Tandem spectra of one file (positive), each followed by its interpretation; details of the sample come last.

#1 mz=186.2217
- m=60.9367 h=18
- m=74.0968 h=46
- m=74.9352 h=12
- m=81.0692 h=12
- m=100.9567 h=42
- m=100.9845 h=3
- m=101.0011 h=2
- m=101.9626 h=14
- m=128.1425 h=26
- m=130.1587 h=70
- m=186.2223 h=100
The ion is C12H28N+. Likely class: Organonitrogen compounds. Estimated probability 1.00. It comes off at 1084 s.
Fragment ions: 74.0968 C4H12N+ loss of C8H16; 128.1425 C8H18N+ loss of C4H10; 130.1587 C8H20N+ loss of C4H8; 186.2223 precursor

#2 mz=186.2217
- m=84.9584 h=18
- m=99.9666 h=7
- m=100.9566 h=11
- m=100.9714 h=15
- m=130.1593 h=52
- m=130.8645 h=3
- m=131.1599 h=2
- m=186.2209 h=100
The ion is C12H28N+. Likely class: Organonitrogen compounds. Estimated probability 1.00. It comes off at 1144 s.
Fragment ions: 130.1593 C8H20N+ loss of C4H8; 186.2209 precursor

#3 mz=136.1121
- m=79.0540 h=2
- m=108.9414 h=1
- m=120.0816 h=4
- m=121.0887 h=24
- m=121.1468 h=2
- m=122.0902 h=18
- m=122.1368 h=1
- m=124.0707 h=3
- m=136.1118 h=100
The ion is C9H14N+. Estimated probability 1.00. It comes off at 1325 s.
Fragment ions: 79.0540 C6H7+ loss of C3H7N; 120.0816 C8H10N+ loss of CH4; 121.0887 C8H11N+•; 136.1118 precursor

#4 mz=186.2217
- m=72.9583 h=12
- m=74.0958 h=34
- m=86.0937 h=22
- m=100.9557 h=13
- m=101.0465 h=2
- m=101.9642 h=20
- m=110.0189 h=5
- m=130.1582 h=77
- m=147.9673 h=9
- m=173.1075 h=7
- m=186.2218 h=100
The ion is C12H28N+. Likely class: Organonitrogen compounds. Estimated probability 1.00. It comes off at 1176 s.
Fragment ions: 74.0958 C4H12N+ loss of C8H16; 130.1582 C8H20N+ loss of C4H8; 186.2218 precursor

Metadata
Species: Homo sapiens
Mass spectrometer: 6540 Q-TOF LC/MS
Study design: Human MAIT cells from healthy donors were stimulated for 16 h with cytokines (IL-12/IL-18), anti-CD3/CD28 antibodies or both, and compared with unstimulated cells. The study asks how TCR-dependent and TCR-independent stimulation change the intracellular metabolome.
Sample metadata: material: MAIT cells (CD161+ TCR Va7.2+), intracellular extract; time: 16 h; treatment: IL-12/IL-18 plus anti-CD3/CD28
Data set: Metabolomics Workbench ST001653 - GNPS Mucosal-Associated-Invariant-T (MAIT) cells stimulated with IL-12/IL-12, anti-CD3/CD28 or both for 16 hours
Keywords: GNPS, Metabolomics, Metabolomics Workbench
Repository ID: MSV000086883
